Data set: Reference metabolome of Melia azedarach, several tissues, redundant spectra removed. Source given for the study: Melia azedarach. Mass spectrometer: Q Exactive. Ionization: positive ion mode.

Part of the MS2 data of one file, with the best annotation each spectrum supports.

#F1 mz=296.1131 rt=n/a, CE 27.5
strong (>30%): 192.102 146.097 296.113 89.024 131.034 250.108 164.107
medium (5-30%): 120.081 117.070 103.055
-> C14H18NO6+; most likely C14H17NO6 as [M+H]+. No structure assigned. Class: Carboxylic acids and derivatives. Estimated probability 1.00.
Peak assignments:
- 89.024 C3H5O3+
- 103.055 C8H7+
- 117.070 C9H9+
- 120.081 C8H10N+
- 131.034 C5H7O4+
- 146.097 C10H12N+
- 164.107 C10H14NO+
- 192.102 C11H14NO2+
- 250.108 C13H16NO4+
- 296.113 C14H18NO6+ precursor

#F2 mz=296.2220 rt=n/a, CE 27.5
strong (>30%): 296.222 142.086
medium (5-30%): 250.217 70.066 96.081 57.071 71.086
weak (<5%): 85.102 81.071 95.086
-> C17H30NO3+; most likely C17H29NO3 as [M+H]+. No structure assigned. Class: Carboxylic acids and derivatives. Estimated probability 0.75.
Peak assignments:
- 57.071 C4H9+
- 70.066 C4H8N+
- 71.086 C5H11+
- 81.071 C6H9+
- 85.102 C6H13+
- 95.086 C7H11+
- 96.081 C6H10N+
- 142.086 C7H12NO2+
- 250.217 C16H28NO+
- 296.222 C17H30NO3+ precursor

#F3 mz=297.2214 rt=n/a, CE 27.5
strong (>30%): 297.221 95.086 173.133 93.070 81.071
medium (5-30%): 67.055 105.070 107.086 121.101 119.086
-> Composition C21H29O+; not identified further. Estimated probability 0.99.
Peak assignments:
- 67.055 C5H7+
- 81.071 C6H9+
- 93.070 C7H9+
- 95.086 C7H11+
- 105.070 C8H9+
- 107.086 C8H11+
- 119.086 C9H11+
- 121.101 C9H13+
- 173.133 C13H17+
- 297.221 C21H29O+ precursor

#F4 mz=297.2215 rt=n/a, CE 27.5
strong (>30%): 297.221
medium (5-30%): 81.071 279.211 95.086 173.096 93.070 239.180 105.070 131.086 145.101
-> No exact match. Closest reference: Dehydroepiandrosterone, CC12CCC3C(CC=C4CC(O)CCC43C)C1CCC2=O ([M+H-H2O]+ 271.2056), shifted by +26.0157 (+C2H2). That gives C21H29O+. Probably C2H2 more (two carbons and a double bond); the site is not known. The link is tentative.
Peak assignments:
- 81.071 C6H9+
- 93.070 C7H9+
- 95.086 C7H11+
- 105.070 C8H9+
- 131.086 C10H11+
- 145.101 C11H13+
- 239.180 C18H23+
- 279.211 C21H27+
- 297.221 C21H29O+ precursor

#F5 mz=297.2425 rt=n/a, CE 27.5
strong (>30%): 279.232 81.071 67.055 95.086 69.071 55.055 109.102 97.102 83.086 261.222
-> Composition C18H33O3+; not identified further. Estimated probability 1.00.
Peak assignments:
- 55.055 C4H7+
- 67.055 C5H7+
- 69.071 C5H9+
- 81.071 C6H9+
- 83.086 C6H11+
- 95.086 C7H11+
- 97.102 C7H13+
- 109.102 C8H13+
- 261.222 C18H29O+
- 279.232 C18H31O2+

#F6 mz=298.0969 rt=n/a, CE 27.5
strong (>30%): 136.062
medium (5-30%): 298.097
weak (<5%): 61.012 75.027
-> Level 2: 5'-methylthioadenosine | C11H15N5O3S | [M+H]+ | CSCC1OC(n2cnc3c(N)ncnc32)C(O)C1O. Belongs to 5-deoxyribonucleosides.
Peak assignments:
- 61.012 C2H5S+
- 75.027 C3H7S+
- 136.062 C5H6N5+ protonated adenine
- 298.097 C11H16N5O3S+ precursor

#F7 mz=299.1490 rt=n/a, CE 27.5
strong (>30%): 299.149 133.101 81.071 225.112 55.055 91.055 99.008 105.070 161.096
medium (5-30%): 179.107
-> C15H23O6+; most likely C15H22O6 as [M+H]+. No structure assigned. Estimated probability 0.80.
Peak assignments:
- 55.055 C4H7+
- 81.071 C6H9+
- 91.055 C7H7+
- 99.008 C4H3O3+
- 105.070 C8H9+
- 133.101 C10H13+
- 161.096 C11H13O+
- 179.107 C11H15O2+
- 225.112 C12H17O4+
- 299.149 C15H23O6+ precursor

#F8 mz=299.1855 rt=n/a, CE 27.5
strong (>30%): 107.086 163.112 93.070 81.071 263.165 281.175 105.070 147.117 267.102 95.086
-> Composition C16H27O5+; not identified further. Estimated probability 0.98.
Possible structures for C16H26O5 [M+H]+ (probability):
- CC1CCC2(C)C(C)C(O)OC3OC4(C)CCC1C32OO4 7%
- CC1CCC2C(C)C(CO)OC3OC4(C)CCC1C32OO4 7%
- Artemether, COC1OC2OC3(C)CCC4C(C)CCC(C1C)C24OO3 6%
- CC1CCC2C(C)(O)COC3OC4(C)CCC1C32COO4 3%
- CC1CCC2C(C)C(O)OC3OC4(C)CCC1C32COO4 3%
- other 74%
Peak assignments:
- 81.071 C6H9+
- 93.070 C7H9+
- 95.086 C7H11+
- 105.070 C8H9+
- 107.086 C8H11+
- 147.117 C11H15+
- 163.112 C11H15O+
- 263.165 C16H23O3+
- 281.175 C16H25O4+

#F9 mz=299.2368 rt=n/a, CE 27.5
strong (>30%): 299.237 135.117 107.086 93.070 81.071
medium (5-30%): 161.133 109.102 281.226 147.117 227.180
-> Composition C21H31O+; not identified further. Class: Steroids and steroid derivatives. Estimated probability 1.00.
Peak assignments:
- 81.071 C6H9+
- 93.070 C7H9+
- 107.086 C8H11+
- 109.102 C8H13+
- 135.117 C10H15+
- 147.117 C11H15+
- 161.133 C12H17+
- 227.180 C17H23+
- 281.226 C21H29+
- 299.237 C21H31O+ precursor

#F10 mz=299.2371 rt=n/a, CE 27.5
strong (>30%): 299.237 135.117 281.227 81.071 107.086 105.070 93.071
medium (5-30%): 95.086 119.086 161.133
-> Composition C21H31O+; not identified further. Estimated probability 1.00.
Peak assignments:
- 81.071 C6H9+
- 93.071 C7H9+
- 95.086 C7H11+
- 105.070 C8H9+
- 107.086 C8H11+
- 119.086 C9H11+
- 135.117 C10H15+
- 161.133 C12H17+
- 281.227 C21H29+
- 299.237 C21H31O+ precursor

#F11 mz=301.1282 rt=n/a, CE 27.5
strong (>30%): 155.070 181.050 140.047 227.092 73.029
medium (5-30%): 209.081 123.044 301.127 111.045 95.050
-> C14H21O7+; most likely C14H20O7 as [M+H]+. No structure assigned. Class: Organooxygen compounds. Estimated probability 0.94.
Possible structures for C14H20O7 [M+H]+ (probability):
- COc1cc(C(=O)CCO)cc(OC)c1OC(CO)CO (in silico) 8%
- COc1cc(C(=O)CCOCC(O)CO)cc(OC)c1O (in silico) 6%
- other 86%
Peak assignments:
- 73.029 C3H5O2+
- 95.050 C6H7O+
- 111.045 C6H7O2+
- 123.044 C7H7O2+
- 140.047 C7H8O3+•
- 155.070 C8H11O3+
- 181.050 C9H9O4+
- 209.081 C11H13O4+
- 227.092 C11H15O5+
- 301.127 C14H21O7+ precursor

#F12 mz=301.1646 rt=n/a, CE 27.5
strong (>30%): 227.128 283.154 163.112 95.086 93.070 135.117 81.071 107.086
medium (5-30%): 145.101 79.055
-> C15H25O6+; most likely C15H24O6 as [M+H]+. No structure assigned. Estimated probability 0.73.
Peak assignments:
- 79.055 C6H7+
- 81.071 C6H9+
- 93.070 C7H9+
- 95.086 C7H11+
- 107.086 C8H11+
- 135.117 C10H15+
- 145.101 C11H13+
- 163.112 C11H15O+
- 227.128 C12H19O4+
- 283.154 C15H23O5+

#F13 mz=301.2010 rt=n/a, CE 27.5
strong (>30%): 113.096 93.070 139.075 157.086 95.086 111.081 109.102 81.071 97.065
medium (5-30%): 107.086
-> C16H29O5+; most likely C16H28O5 as [M+H]+. No structure assigned. Estimated probability 0.82.
Peak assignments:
- 81.071 C6H9+
- 93.070 C7H9+
- 95.086 C7H11+
- 97.065 C6H9O+
- 107.086 C8H11+
- 109.102 C8H13+
- 111.081 C7H11O+
- 113.096 C7H13O+
- 139.075 C8H11O2+
- 157.086 C8H13O3+

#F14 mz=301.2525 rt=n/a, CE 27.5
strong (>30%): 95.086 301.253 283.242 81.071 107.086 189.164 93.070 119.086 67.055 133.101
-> Composition C21H33O+; not identified further. Class: Steroids and steroid derivatives. Estimated probability 1.00.
Peak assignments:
- 67.055 C5H7+
- 81.071 C6H9+
- 93.070 C7H9+
- 95.086 C7H11+
- 107.086 C8H11+
- 119.086 C9H11+
- 133.101 C10H13+
- 189.164 C14H21+
- 283.242 C21H31+
- 301.253 C21H33O+ precursor

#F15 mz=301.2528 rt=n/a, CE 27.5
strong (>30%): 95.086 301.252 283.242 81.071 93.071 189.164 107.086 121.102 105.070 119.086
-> Composition C21H33O+; not identified further. Class: Steroids and steroid derivatives. Estimated probability 1.00.
Peak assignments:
- 81.071 C6H9+
- 93.071 C7H9+
- 95.086 C7H11+
- 105.070 C8H9+
- 107.086 C8H11+
- 119.086 C9H11+
- 121.102 C9H13+
- 189.164 C14H21+
- 283.242 C21H31+
- 301.252 C21H33O+ precursor

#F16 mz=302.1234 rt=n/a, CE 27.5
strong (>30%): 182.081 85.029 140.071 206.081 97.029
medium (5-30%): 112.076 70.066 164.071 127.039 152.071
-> C13H20NO7+; most likely C13H19NO7 as [M+H]+. No structure assigned. Estimated probability 0.97.
Possible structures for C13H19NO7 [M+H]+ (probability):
- CCC1=C(C)C(=O)N(C2OC(CO)C(O)C(O)C2O)C1=O 35%
- other 65%
Peak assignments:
- 70.066 C4H8N+
- 85.029 C4H5O2+
- 97.029 C5H5O2+
- 112.076 C6H10NO+
- 127.039 C6H7O3+
- 140.071 C7H10NO2+
- 152.071 C8H10NO2+
- 164.071 C9H10NO2+
- 182.081 C9H12NO3+
- 206.081 C11H12NO3+

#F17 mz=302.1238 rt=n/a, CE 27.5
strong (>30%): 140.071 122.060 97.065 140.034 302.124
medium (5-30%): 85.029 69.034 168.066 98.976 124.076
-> Composition C13H20NO7+; not identified further. Estimated probability 0.93.
Peak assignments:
- 69.034 C4H5O+
- 85.029 C4H5O2+
- 97.065 C6H9O+
- 122.060 C7H8NO+
- 124.076 C7H10NO+
- 140.034 C6H6NO3+
- 140.071 C7H10NO2+
- 168.066 C8H10NO3+
- 302.124 C13H20NO7+ precursor

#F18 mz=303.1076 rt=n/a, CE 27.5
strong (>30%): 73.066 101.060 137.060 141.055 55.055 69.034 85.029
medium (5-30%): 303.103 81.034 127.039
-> Composition C13H19O8+; not identified further. Estimated probability 0.96.
Peak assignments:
- 55.055 C4H7+
- 69.034 C4H5O+
- 73.066 C4H9O+
- 81.034 C5H5O+
- 85.029 C4H5O2+
- 101.060 C5H9O2+
- 127.039 C6H7O3+
- 137.060 C8H9O2+
- 141.055 C7H9O3+

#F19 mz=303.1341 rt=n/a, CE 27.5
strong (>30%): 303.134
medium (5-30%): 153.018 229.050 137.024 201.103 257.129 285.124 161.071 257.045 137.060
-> C16H19N2O4+; most likely C16H18N2O4 as [M+H]+. No structure assigned. Estimated probability 0.84.
Possible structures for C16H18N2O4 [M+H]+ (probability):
- C=CC1=C(C)C(=O)NC1=CC1=C(C)C(CCC(=O)O)C(=O)N1 19%
- C=CC1=C(C)C(=CC2=C(C)C(CCC(=O)O)C(=O)N2)NC1=O 13%
- other 68%
Peak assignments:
- 137.024 C7H5O3+
- 137.060 C8H9O2+
- 153.018 C7H5O4+
- 161.071 C9H9N2O+
- 201.103 C12H13N2O+
- 229.050 C13H9O4+
- 257.129 C15H17N2O2+
- 285.124 C16H17N2O3+
- 303.134 C16H19N2O4+ precursor

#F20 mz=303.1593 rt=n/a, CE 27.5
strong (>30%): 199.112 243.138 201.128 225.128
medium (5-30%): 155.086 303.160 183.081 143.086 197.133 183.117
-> Composition C18H23O4+; not identified further. Estimated probability 1.00.
Peak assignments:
- 143.086 C11H11+
- 155.086 C12H11+
- 183.081 C13H11O+
- 183.117 C14H15+
- 197.133 C15H17+
- 199.112 C14H15O+
- 201.128 C14H17O+
- 225.128 C16H17O+
- 243.138 C16H19O2+
- 303.160 C18H23O4+ precursor

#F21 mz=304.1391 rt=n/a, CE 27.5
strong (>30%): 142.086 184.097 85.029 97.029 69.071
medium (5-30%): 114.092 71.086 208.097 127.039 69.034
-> Composition C13H22NO7+; not identified further. Estimated probability 0.98.
Peak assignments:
- 69.034 C4H5O+
- 69.071 C5H9+
- 71.086 C5H11+
- 85.029 C4H5O2+
- 97.029 C5H5O2+
- 114.092 C6H12NO+
- 127.039 C6H7O3+
- 142.086 C7H12NO2+
- 184.097 C9H14NO3+
- 208.097 C11H14NO3+

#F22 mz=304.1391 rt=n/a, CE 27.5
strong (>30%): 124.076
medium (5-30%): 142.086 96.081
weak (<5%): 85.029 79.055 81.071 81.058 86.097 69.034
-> Composition C13H22NO7+; not identified further. Estimated probability 1.00.
Peak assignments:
- 79.055 C6H7+
- 85.029 C4H5O2+
- 96.081 C6H10N+
- 124.076 C7H10NO+
- 142.086 C7H12NO2+

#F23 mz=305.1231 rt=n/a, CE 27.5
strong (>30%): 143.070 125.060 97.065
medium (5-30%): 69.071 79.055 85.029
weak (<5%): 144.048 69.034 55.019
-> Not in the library, but it fragments like Torachrysone 8-O-Glucoside (COc1cc(OC2OC(CO)C(O)C(O)C2O)c2c(O)c(C(C)=O)c(C)cc2c1) offset by -104.0262 = -C7H4O. Ion C13H21O8+, neutral C13H20O8. The link is tentative.
Peak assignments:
- 55.019 C3H3O+
- 69.034 C4H5O+
- 69.071 C5H9+
- 85.029 C4H5O2+
- 97.065 C6H9O+
- 125.060 C7H9O2+
- 143.070 C7H11O3+

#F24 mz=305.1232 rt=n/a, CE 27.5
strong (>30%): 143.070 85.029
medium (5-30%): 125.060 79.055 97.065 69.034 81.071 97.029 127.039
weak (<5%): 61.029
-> Level 3: related to the [M+H]+ ion of 4,4-dimethyl-3-[(2S,3R,4S,5S,6R)-3,4,5-trihydroxy-6-(hydroxymethyl)oxan-2-yl]oxyoxolan-2-one, CC1(C)COC(=O)C1OC1OC(CO)C(O)C(O)C1O, with +C (+12.0000 Da). So [M+H]+ of C13H20O8. The link is tentative.
Peak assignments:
- 61.029 C2H5O2+
- 69.034 C4H5O+
- 79.055 C6H7+
- 81.071 C6H9+
- 85.029 C4H5O2+
- 97.029 C5H5O2+
- 97.065 C6H9O+
- 125.060 C7H9O2+
- 127.039 C6H7O3+
- 143.070 C7H11O3+

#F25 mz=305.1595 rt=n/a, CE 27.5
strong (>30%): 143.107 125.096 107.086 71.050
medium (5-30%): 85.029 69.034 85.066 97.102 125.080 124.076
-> Composition C14H25O7+; not identified further. Estimated probability 1.00.
Peak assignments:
- 69.034 C4H5O+
- 71.050 C4H7O+
- 85.029 C4H5O2+
- 85.066 C5H9O+
- 97.102 C7H13+
- 107.086 C8H11+
- 125.096 C8H13O+
- 143.107 C8H15O2+

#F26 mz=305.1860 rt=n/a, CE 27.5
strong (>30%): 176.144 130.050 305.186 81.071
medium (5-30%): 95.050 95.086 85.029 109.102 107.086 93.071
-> Tentative composition C17H25N2O3+. Estimated probability 0.68.
Peak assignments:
- 81.071 C6H9+
- 85.029 C4H5O2+
- 93.071 C7H9+
- 95.050 C6H7O+
- 95.086 C7H11+
- 107.086 C8H11+
- 109.102 C8H13+
- 130.050 C5H8NO3+
- 176.144 C12H18N+
- 305.186 C17H25N2O3+ precursor

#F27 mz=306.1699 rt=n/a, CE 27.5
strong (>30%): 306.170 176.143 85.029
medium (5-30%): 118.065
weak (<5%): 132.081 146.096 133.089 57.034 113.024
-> Composition C17H24NO4+; not identified further. Estimated probability 0.99.
Peak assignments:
- 85.029 C4H5O2+
- 118.065 C8H8N+
- 132.081 C9H10N+
- 146.096 C10H12N+
- 176.143 C12H18N+
- 306.170 C17H24NO4+ precursor

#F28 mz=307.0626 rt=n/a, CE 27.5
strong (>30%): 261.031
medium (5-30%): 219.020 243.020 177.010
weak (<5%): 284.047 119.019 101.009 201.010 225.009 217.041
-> Unknown.

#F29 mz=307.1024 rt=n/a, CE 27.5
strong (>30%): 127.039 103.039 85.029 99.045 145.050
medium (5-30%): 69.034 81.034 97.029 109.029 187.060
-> Composition C12H19O9+; not identified further. Estimated probability 1.00.
Peak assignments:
- 69.034 C4H5O+
- 81.034 C5H5O+
- 85.029 C4H5O2+
- 97.029 C5H5O2+
- 99.045 C5H7O2+
- 103.039 C4H7O3+
- 109.029 C6H5O2+
- 127.039 C6H7O3+
- 145.050 C6H9O4+
- 187.060 C8H11O5+

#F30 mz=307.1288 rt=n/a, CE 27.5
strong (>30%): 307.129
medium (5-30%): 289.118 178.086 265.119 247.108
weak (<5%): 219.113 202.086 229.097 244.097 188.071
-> Composition C15H19N2O5+; not identified further. Estimated probability 0.98.
Peak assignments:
- 178.086 C10H12NO2+
- 188.071 C11H10NO2+
- 202.086 C12H12NO2+
- 219.113 C12H15N2O2+
- 229.097 C13H13N2O2+
- 244.097 C14H14NO3+
- 247.108 C13H15N2O3+
- 265.119 C13H17N2O4+
- 289.118 C15H17N2O4+
- 307.129 C15H19N2O5+ precursor

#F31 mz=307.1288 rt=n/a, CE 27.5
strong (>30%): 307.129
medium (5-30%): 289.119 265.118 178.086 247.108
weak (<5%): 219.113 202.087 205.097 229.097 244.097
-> Composition C15H19N2O5+; not identified further. Estimated probability 0.98.
Peak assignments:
- 178.086 C10H12NO2+
- 202.087 C12H12NO2+
- 205.097 C11H13N2O2+
- 219.113 C12H15N2O2+
- 229.097 C13H13N2O2+
- 244.097 C14H14NO3+
- 247.108 C13H15N2O3+
- 265.118 C13H17N2O4+
- 289.119 C15H17N2O4+
- 307.129 C15H19N2O5+ precursor

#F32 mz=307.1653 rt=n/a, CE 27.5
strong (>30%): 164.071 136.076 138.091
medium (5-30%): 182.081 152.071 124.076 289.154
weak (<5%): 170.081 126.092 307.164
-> Composition C16H23N2O4+; not identified further. Estimated probability 0.99.
Peak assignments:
- 124.076 C7H10NO+
- 126.092 C7H12NO+
- 136.076 C8H10NO+
- 138.091 C8H12NO+
- 152.071 C8H10NO2+
- 164.071 C9H10NO2+
- 170.081 C8H12NO3+
- 182.081 C9H12NO3+
- 307.164 C16H23N2O4+ precursor

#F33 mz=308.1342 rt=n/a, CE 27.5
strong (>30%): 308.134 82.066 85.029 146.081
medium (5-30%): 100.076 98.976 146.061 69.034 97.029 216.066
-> C12H22NO8+; most likely C12H21NO8 as [M+H]+. No structure assigned. Estimated probability 0.93.
Peak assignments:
- 69.034 C4H5O+
- 82.066 C5H8N+
- 85.029 C4H5O2+
- 97.029 C5H5O2+
- 100.076 C5H10NO+
- 146.061 C9H8NO+
- 146.081 C6H12NO3+
- 308.134 C12H22NO8+ precursor

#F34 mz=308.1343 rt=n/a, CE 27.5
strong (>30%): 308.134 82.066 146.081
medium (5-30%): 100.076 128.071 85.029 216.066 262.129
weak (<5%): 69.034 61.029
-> C12H22NO8+; most likely C12H21NO8 as [M+H]+. No structure assigned. Estimated probability 0.96.
Peak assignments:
- 69.034 C4H5O+
- 82.066 C5H8N+
- 85.029 C4H5O2+
- 100.076 C5H10NO+
- 128.071 C6H10NO2+
- 146.081 C6H12NO3+
- 262.129 C11H20NO6+
- 308.134 C12H22NO8+ precursor

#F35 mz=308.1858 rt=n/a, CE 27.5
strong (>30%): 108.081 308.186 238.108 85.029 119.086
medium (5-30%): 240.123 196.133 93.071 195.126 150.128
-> Composition C17H26NO4+; not identified further. Estimated probability 0.99.
Peak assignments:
- 85.029 C4H5O2+
- 93.071 C7H9+
- 108.081 C7H10N+
- 119.086 C9H11+
- 150.128 C10H16N+
- 195.126 C11H17NO2+•
- 196.133 C11H18NO2+
- 238.108 C12H16NO4+
- 240.123 C12H18NO4+
- 308.186 C17H26NO4+ precursor

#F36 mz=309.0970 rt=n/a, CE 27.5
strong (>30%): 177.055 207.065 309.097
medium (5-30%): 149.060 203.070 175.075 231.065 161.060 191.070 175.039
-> Composition C15H17O7+; not identified further. Estimated probability 1.00.
Peak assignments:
- 149.060 C9H9O2+
- 161.060 C10H9O2+
- 175.039 C10H7O3+
- 175.075 C11H11O2+
- 177.055 C10H9O3+
- 191.070 C11H11O3+
- 203.070 C12H11O3+
- 207.065 C11H11O4+
- 231.065 C13H11O4+
- 309.097 C15H17O7+ precursor

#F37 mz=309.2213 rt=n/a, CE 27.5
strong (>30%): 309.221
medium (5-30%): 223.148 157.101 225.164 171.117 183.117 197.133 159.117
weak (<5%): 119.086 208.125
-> Composition C22H29O+; not identified further. Estimated probability 0.97.
Peak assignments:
- 119.086 C9H11+
- 157.101 C12H13+
- 159.117 C12H15+
- 171.117 C13H15+
- 183.117 C14H15+
- 197.133 C15H17+
- 208.125 C16H16+•
- 223.148 C17H19+
- 225.164 C17H21+
- 309.221 C22H29O+ precursor

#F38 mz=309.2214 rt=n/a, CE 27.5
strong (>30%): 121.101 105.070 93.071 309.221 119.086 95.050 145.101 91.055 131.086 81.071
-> Composition C22H29O+; not identified further. Estimated probability 0.97.
Peak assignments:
- 81.071 C6H9+
- 91.055 C7H7+
- 93.071 C7H9+
- 95.050 C6H7O+
- 105.070 C8H9+
- 119.086 C9H11+
- 121.101 C9H13+
- 131.086 C10H11+
- 145.101 C11H13+
- 309.221 C22H29O+ precursor
